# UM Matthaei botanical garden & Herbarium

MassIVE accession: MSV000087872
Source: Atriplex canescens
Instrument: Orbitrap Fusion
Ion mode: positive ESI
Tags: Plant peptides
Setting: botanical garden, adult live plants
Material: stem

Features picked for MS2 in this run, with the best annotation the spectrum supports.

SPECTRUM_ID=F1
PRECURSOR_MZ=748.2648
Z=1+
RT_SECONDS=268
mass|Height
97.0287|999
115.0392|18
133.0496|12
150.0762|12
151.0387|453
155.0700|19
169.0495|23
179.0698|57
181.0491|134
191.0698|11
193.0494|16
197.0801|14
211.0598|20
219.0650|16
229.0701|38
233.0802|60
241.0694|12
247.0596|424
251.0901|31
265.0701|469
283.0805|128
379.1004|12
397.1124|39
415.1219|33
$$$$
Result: Likely formula C32H42O19 ([M+NH4]+, ion C32H46NO19+). Class: Tannins. Estimated probability 0.99.
Fragment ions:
- 97.0287 = C5H5O2+
- 151.0387 = C8H7O3+
- 179.0698 = C10H11O3+
- 181.0491 = C9H9O4+
- 233.0802 = C13H13O4+
- 247.0596 = C13H11O5+
- 265.0701 = C13H13O6+
- 283.0805 = C13H15O7+

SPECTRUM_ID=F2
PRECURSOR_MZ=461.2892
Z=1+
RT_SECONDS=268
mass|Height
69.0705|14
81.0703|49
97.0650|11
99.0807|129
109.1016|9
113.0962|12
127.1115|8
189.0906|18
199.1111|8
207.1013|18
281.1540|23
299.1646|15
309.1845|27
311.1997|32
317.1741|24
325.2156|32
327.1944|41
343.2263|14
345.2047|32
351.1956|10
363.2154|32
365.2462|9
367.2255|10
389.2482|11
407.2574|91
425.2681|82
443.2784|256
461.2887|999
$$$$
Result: Composition C27H41O6+; not identified further. Estimated probability 1.00.
Fragment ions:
- 69.0705 = C5H9+
- 81.0703 = C6H9+
- 97.0650 = C6H9O+
- 99.0807 = C6H11O+
- 113.0962 = C7H13O+
- 189.0906 = C12H13O2+
- 207.1013 = C12H15O3+
- 299.1646 = C19H23O3+
- 311.1997 = C21H27O2+
- 317.1741 = C19H25O4+
- 325.2156 = C22H29O2+
- 327.1944 = C21H27O3+
- 343.2263 = C22H31O3+
- 345.2047 = C21H29O4+
- 363.2154 = C21H31O5+ loss of C6H10O
- 389.2482 = C27H33O2+ loss of H8O4
- 407.2574 = C27H35O3+ loss of 3 H2O
- 425.2681 = C27H37O4+ loss of 2 H2O
- 443.2784 = C27H39O5+ loss of H2O
- 461.2887 = precursor

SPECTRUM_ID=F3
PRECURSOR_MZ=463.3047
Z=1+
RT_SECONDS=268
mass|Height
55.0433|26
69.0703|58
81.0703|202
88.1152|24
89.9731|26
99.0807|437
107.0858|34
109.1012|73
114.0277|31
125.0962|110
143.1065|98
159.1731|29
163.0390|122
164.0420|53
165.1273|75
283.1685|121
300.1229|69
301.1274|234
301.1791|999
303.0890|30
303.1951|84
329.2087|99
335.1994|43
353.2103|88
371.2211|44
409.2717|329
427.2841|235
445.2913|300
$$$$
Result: No confident match or formula.

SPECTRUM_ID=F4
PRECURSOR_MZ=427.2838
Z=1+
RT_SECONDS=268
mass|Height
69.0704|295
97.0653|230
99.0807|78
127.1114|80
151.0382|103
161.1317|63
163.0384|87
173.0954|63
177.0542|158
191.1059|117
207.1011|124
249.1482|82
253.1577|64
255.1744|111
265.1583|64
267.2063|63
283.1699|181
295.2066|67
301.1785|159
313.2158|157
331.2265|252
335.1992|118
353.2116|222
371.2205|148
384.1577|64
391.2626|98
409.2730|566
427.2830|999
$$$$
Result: Composition C27H39O4+; not identified further. Class: Steroids and steroid derivatives. May be an in-source fragment. Estimated probability 0.99.
Fragment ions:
- 69.0704 = C5H9+
- 97.0653 = C6H9O+
- 99.0807 = C6H11O+
- 127.1114 = C8H15O+
- 151.0382 = C8H7O3+
- 161.1317 = C12H17+
- 163.0384 = C9H7O3+
- 173.0954 = C12H13O+
- 177.0542 = C10H9O3+
- 191.1059 = C12H15O2+
- 207.1011 = C12H15O3+
- 249.1482 = C15H21O3+
- 253.1577 = C18H21O+
- 255.1744 = C18H23O+
- 265.1583 = C19H21O+
- 283.1699 = C19H23O2+
- 301.1785 = C19H25O3+
- 313.2158 = C21H29O2+
- 331.2265 = C21H31O3+ loss of C6H8O
- 353.2116 = C23H29O3+ loss of C4H10O
- 371.2205 = C23H31O4+ loss of C4H8
- 391.2626 = C27H35O2+ loss of 2 H2O
- 409.2730 = C27H37O3+ loss of H2O
- 427.2830 = precursor

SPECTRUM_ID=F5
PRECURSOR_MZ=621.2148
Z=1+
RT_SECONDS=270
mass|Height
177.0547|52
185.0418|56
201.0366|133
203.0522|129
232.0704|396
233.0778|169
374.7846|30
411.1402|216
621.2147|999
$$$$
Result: Likely formula C28H38O14 ([M+Na]+, ion C28H38NaO14+). Estimated probability 0.99.
Fragment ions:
- 177.0547 = C10H9O3+
- 185.0418 = C6H10NaO5+
- 201.0366 = C6H10NaO6+
- 203.0522 = C6H12NaO6+
- 232.0704 = C11H13NaO4+•
- 233.0778 = C11H14NaO4+
- 411.1402 = C21H24NaO7+
- 621.2147 = precursor
Candidates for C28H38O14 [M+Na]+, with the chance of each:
- 49% COc1cc(C(OC2OC(CO)C(O)C(O)C2O)C(CO)Oc2c(OC)cc(C=CCO)cc2OC)cc(OC)c1O
- 10% COc1cc(C(O)C(COC2OC(CO)C(O)C(O)C2O)Oc2c(OC)cc(CC=CO)cc2OC)cc(OC)c1O
- 4% COc1cc(C(O)C(COC2C(O)OC(CO)C(O)C2O)Oc2c(OC)cc(C=CCO)cc2OC)cc(OC)c1O
- 37% something else

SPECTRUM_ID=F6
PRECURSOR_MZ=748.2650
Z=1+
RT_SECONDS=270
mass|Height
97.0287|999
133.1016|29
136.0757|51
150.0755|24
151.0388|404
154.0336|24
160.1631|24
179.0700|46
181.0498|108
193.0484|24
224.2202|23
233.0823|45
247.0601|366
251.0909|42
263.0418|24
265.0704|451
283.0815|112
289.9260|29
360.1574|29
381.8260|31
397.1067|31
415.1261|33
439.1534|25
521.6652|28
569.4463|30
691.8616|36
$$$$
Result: Likely formula C32H42O19 ([M+NH4]+, ion C32H46NO19+). Class: Tannins. Estimated probability 0.98.
Fragment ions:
- 97.0287 = C5H5O2+
- 151.0388 = C8H7O3+
- 179.0700 = C10H11O3+
- 181.0498 = C9H9O4+
- 247.0601 = C13H11O5+
- 251.0909 = C13H15O5+
- 265.0704 = C13H13O6+
- 283.0815 = C13H15O7+

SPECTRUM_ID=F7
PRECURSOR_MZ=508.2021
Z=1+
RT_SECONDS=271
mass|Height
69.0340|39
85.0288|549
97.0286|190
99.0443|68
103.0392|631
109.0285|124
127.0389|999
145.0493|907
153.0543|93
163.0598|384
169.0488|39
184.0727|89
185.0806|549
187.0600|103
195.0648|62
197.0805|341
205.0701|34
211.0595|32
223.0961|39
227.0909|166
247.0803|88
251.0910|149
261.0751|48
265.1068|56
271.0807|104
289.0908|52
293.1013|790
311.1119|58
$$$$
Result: Likely formula C21H30O13 ([M+NH4]+, ion C21H34NO13+). Estimated probability 0.99.
Fragment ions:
- 85.0288 = C4H5O2+
- 97.0286 = C5H5O2+
- 99.0443 = C5H7O2+
- 103.0392 = C4H7O3+
- 109.0285 = C6H5O2+
- 127.0389 = C6H7O3+
- 145.0493 = C6H9O4+
- 153.0543 = C8H9O3+
- 163.0598 = C6H11O5+
- 185.0806 = C9H13O4+
- 187.0600 = C8H11O5+
- 195.0648 = C10H11O4+
- 197.0805 = C10H13O4+
- 227.0909 = C11H15O5+
- 247.0803 = C10H15O7+
- 251.0910 = C13H15O5+
- 261.0751 = C14H13O5+
- 265.1068 = C14H17O5+
- 271.0807 = C12H15O7+
- 289.0908 = C12H17O8+
- 311.1119 = C15H19O7+
Candidates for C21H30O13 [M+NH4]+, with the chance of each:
- 11% COc1cc(OC2OC(COC(=O)CC(C)(O)CC(=O)O)C(O)C(O)C2O)cc(OC)c1OC (in silico)
- 89% something else

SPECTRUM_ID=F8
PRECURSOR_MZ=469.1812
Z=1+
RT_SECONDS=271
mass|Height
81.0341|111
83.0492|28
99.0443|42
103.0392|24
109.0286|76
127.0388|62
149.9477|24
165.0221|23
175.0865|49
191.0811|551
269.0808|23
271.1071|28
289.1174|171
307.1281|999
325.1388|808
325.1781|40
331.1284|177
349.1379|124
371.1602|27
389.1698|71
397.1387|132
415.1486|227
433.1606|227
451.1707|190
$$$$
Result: Best ion formula, uncertain: C21H29N2O10+. Estimated probability 0.85.
Fragment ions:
- 81.0341 = C5H5O+
- 99.0443 = C5H7O2+
- 109.0286 = C6H5O2+
- 127.0388 = C6H7O3+
- 175.0865 = C10H11N2O+
- 191.0811 = C10H11N2O2+
- 289.1174 = C15H17N2O4+
- 307.1281 = C15H19N2O5+
- 325.1388 = C15H21N2O6+
- 331.1284 = C17H19N2O5+
- 349.1379 = C17H21N2O6+
- 389.1698 = C20H25N2O6+ loss of CH4O4
- 397.1387 = C21H21N2O6+ loss of H8O4
- 415.1486 = C21H23N2O7+ loss of 3 H2O
- 433.1606 = C21H25N2O8+ loss of 2 H2O
- 451.1707 = C21H27N2O9+ loss of H2O

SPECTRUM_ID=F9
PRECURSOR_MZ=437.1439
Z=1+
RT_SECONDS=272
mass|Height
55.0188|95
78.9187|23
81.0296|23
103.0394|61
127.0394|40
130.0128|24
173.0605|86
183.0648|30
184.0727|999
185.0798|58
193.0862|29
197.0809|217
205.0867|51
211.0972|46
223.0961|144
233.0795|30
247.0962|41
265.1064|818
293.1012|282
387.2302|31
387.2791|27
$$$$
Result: Unassigned.

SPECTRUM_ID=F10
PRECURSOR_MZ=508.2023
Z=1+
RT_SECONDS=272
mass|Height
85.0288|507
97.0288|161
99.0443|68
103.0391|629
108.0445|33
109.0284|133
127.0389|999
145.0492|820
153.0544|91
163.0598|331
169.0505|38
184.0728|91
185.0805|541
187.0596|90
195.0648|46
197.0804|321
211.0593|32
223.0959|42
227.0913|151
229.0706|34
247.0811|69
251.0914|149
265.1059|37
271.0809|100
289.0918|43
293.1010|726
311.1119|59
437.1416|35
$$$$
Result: Likely formula C21H30O13 ([M+NH4]+, ion C21H34NO13+). Estimated probability 0.99.
Fragment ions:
- 85.0288 = C4H5O2+
- 97.0288 = C5H5O2+
- 99.0443 = C5H7O2+
- 103.0391 = C4H7O3+
- 109.0284 = C6H5O2+
- 127.0389 = C6H7O3+
- 145.0492 = C6H9O4+
- 153.0544 = C8H9O3+
- 163.0598 = C6H11O5+
- 185.0805 = C9H13O4+
- 187.0596 = C8H11O5+
- 195.0648 = C10H11O4+
- 197.0804 = C10H13O4+
- 223.0959 = C12H15O4+
- 227.0913 = C11H15O5+
- 247.0811 = C10H15O7+
- 251.0914 = C13H15O5+
- 271.0809 = C12H15O7+
- 289.0918 = C12H17O8+
- 311.1119 = C15H19O7+
Candidates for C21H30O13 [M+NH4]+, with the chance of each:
- 11% COc1cc(OC2OC(COC(=O)CC(C)(O)CC(=O)O)C(O)C(O)C2O)cc(OC)c1OC (in silico)
- 89% something else

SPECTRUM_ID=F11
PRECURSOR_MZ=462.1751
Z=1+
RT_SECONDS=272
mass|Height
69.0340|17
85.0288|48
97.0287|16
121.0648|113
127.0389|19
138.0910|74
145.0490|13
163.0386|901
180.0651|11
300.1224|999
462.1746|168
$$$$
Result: Likely formula C23H27NO9 ([M+H]+, ion C23H28NO9+). Class: Organooxygen compounds. Estimated probability 0.99.
Fragment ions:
- 85.0288 = C4H5O2+
- 121.0648 = C8H9O+
- 138.0910 = C8H12NO+
- 163.0386 = C9H7O3+
- 300.1224 = C17H18NO4+
- 462.1746 = precursor
Candidates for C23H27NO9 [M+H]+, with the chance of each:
- 9% O=C(C=Cc1ccc(O)c(O)c1)NCCc1ccc(OC2OC(CO)C(O)C(O)C2O)cc1 (in silico)
- 8% O=C(C=Cc1ccc(O)c(OC2OC(CO)C(O)C(O)C2O)c1)NCCc1ccc(O)cc1 (in silico)
- 83% something else

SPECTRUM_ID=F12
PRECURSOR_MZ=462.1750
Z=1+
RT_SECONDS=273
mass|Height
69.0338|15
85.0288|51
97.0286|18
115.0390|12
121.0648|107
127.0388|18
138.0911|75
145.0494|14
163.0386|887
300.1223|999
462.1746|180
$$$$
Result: Likely formula C23H27NO9 ([M+H]+, ion C23H28NO9+). Class: Organooxygen compounds. Estimated probability 0.99.
Fragment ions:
- 85.0288 = C4H5O2+
- 121.0648 = C8H9O+
- 138.0911 = C8H12NO+
- 163.0386 = C9H7O3+
- 300.1223 = C17H18NO4+
- 462.1746 = precursor
Candidates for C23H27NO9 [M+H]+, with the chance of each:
- 9% O=C(C=Cc1ccc(O)c(O)c1)NCCc1ccc(OC2OC(CO)C(O)C(O)C2O)cc1 (in silico)
- 8% O=C(C=Cc1ccc(O)c(OC2OC(CO)C(O)C(O)C2O)c1)NCCc1ccc(O)cc1 (in silico)
- 83% something else

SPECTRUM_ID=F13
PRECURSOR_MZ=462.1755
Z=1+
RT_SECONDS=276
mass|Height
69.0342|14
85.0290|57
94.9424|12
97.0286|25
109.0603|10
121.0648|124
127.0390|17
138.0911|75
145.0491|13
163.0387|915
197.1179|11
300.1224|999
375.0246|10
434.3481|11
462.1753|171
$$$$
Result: Composition C23H28NO9+; not identified further. Class: Organooxygen compounds. Estimated probability 1.00.
Fragment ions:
- 85.0290 = C4H5O2+
- 121.0648 = C8H9O+
- 138.0911 = C8H12NO+
- 163.0387 = C9H7O3+
- 300.1224 = C17H18NO4+
- 462.1753 = precursor

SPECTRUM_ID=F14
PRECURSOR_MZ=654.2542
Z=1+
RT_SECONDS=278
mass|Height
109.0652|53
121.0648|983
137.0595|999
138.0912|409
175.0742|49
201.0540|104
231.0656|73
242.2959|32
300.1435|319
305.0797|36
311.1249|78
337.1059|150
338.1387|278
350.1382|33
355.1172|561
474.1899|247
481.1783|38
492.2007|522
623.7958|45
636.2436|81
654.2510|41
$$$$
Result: Likely formula C34H39NO12 ([M+H]+, ion C34H40NO12+). Estimated probability 0.94.
Fragment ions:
- 109.0652 = C7H9O+
- 121.0648 = C8H9O+
- 137.0595 = C8H9O2+
- 138.0912 = C8H12NO+
- 175.0742 = C11H11O2+
- 201.0540 = C12H9O3+
- 231.0656 = C13H11O4+
- 300.1435 = C14H22NO6+
- 337.1059 = C20H17O5+
- 338.1387 = C20H20NO4+
- 355.1172 = C20H19O6+
- 474.1899 = C28H28NO6+
- 492.2007 = C28H30NO7+
- 636.2436 = C34H38NO11+ loss of H2O
- 654.2510 = precursor

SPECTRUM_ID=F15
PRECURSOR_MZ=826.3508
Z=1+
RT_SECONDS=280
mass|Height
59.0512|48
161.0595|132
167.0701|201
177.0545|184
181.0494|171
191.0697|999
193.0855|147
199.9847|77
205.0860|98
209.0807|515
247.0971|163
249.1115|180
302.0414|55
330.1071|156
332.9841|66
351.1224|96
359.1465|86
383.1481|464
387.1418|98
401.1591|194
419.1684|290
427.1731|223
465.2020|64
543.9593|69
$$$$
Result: Likely formula C39H52O18 ([M+NH4]+, ion C39H56NO18+). Estimated probability 0.92.
Fragment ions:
- 161.0595 = C10H9O2+
- 167.0701 = C9H11O3+
- 177.0545 = C10H9O3+
- 181.0494 = C9H9O4+
- 191.0697 = C11H11O3+
- 193.0855 = C11H13O3+
- 205.0860 = C12H13O3+
- 209.0807 = C11H13O4+
- 247.0971 = C14H15O4+
- 249.1115 = C14H17O4+
- 351.1224 = C21H19O5+
- 383.1481 = C22H23O6+
- 401.1591 = C22H25O7+
- 419.1684 = C22H27O8+

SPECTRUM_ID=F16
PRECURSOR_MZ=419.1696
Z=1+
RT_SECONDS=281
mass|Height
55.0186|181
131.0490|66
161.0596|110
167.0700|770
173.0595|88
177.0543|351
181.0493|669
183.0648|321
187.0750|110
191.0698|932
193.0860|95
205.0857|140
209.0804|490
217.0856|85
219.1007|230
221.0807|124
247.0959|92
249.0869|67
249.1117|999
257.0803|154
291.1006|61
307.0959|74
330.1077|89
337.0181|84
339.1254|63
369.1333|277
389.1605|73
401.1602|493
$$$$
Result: Composition C22H27O8+; not identified further. Estimated probability 1.00.
Fragment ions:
- 55.0186 = C3H3O+
- 131.0490 = C9H7O+
- 161.0596 = C10H9O2+
- 167.0700 = C9H11O3+
- 173.0595 = C11H9O2+
- 177.0543 = C10H9O3+
- 181.0493 = C9H9O4+
- 183.0648 = C9H11O4+
- 187.0750 = C12H11O2+
- 191.0698 = C11H11O3+
- 193.0860 = C11H13O3+
- 205.0857 = C12H13O3+
- 209.0804 = C11H13O4+
- 217.0856 = C13H13O3+
- 219.1007 = C13H15O3+
- 221.0807 = C12H13O4+
- 247.0959 = C14H15O4+
- 249.1117 = C14H17O4+
- 257.0803 = C15H13O4+
- 291.1006 = C19H15O3+
- 307.0959 = C19H15O4+
- 369.1333 = C21H21O6+ loss of CH6O2
- 389.1605 = C21H25O7+ loss of CH2O
- 401.1602 = C22H25O7+ loss of H2O

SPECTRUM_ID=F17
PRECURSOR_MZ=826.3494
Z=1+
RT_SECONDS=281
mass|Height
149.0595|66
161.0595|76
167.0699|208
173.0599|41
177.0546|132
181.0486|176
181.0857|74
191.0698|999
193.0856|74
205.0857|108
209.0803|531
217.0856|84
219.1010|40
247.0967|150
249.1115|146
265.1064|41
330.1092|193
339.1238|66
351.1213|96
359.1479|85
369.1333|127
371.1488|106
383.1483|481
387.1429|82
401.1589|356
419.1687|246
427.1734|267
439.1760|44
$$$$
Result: Likely formula C39H52O18 ([M+NH4]+, ion C39H56NO18+). Estimated probability 0.93.
Fragment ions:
- 149.0595 = C9H9O2+
- 161.0595 = C10H9O2+
- 167.0699 = C9H11O3+
- 173.0599 = C11H9O2+
- 177.0546 = C10H9O3+
- 181.0486 = C9H9O4+
- 181.0857 = C10H13O3+
- 191.0698 = C11H11O3+
- 193.0856 = C11H13O3+
- 205.0857 = C12H13O3+
- 209.0803 = C11H13O4+
- 217.0856 = C13H13O3+
- 247.0967 = C14H15O4+
- 249.1115 = C14H17O4+
- 265.1064 = C14H17O5+
- 330.1092 = C18H18O6+•
- 351.1213 = C21H19O5+
- 359.1479 = C20H23O6+
- 369.1333 = C21H21O6+
- 371.1488 = C21H23O6+
- 383.1483 = C22H23O6+
- 387.1429 = C21H23O7+
- 401.1589 = C22H25O7+
- 419.1687 = C22H27O8+
- 427.1734 = C24H27O7+
- 439.1760 = C25H27O7+

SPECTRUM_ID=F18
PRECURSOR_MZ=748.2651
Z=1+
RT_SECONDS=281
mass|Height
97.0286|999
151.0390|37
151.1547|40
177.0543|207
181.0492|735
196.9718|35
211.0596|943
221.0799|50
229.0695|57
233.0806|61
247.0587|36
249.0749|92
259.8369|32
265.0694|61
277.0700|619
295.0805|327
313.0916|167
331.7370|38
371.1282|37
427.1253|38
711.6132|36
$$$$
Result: Likely formula C32H42O19 ([M+NH4]+, ion C32H46NO19+). Estimated probability 0.98.
Fragment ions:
- 97.0286 = C5H5O2+
- 177.0543 = C10H9O3+
- 181.0492 = C9H9O4+
- 211.0596 = C10H11O5+
- 221.0799 = C12H13O4+
- 229.0695 = C10H13O6+
- 233.0806 = C13H13O4+
- 249.0749 = C13H13O5+
- 277.0700 = C14H13O6+
- 295.0805 = C14H15O7+
- 313.0916 = C14H17O8+

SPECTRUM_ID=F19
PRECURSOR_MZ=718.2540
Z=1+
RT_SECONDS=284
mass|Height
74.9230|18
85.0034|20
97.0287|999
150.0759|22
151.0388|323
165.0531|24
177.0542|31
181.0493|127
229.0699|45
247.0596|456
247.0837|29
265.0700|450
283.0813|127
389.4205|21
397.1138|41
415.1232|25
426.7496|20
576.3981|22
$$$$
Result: Likely formula C31H40O18 ([M+NH4]+, ion C31H44NO18+). Class: Tannins. Estimated probability 0.99.
Fragment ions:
- 97.0287 = C5H5O2+
- 151.0388 = C8H7O3+
- 181.0493 = C9H9O4+
- 229.0699 = C10H13O6+
- 247.0596 = C13H11O5+
- 265.0700 = C13H13O6+
- 283.0813 = C13H15O7+
- 397.1138 = C18H21O10+

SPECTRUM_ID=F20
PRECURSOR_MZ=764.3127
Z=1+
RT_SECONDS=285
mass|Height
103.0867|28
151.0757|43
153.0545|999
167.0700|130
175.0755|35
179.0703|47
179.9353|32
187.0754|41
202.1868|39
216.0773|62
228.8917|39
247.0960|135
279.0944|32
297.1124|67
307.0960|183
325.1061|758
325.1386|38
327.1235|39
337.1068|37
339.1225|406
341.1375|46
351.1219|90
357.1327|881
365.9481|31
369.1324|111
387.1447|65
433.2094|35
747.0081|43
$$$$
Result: Likely formula C37H46O16 ([M+NH4]+, ion C37H50NO16+). Estimated probability 0.98.
Fragment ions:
- 151.0757 = C9H11O2+
- 153.0545 = C8H9O3+
- 167.0700 = C9H11O3+
- 179.0703 = C10H11O3+
- 187.0754 = C12H11O2+
- 247.0960 = C14H15O4+
- 297.1124 = C18H17O4+
- 307.0960 = C19H15O4+
- 325.1061 = C19H17O5+
- 339.1225 = C20H19O5+
- 341.1375 = C20H21O5+
- 351.1219 = C21H19O5+
- 357.1327 = C20H21O6+
- 369.1324 = C21H21O6+
- 387.1447 = C21H23O7+
Candidates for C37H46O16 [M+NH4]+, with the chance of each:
- 13% COc1cc(C(O)C(CO)Oc2c(OC)cc(C3Oc4c(OC)cc(C=CCO)cc4C3COC3OC(CO)C(O)C(O)C3O)cc2OC)ccc1O
- 3% COc1cc(C(O)C(CO)Oc2c(OC)cc(C3Oc4c(OC)cc(C=CCO)cc4C3CO)cc2OC)ccc1OC1OC(CO)C(O)C(O)C1O (in silico)
- 84% something else
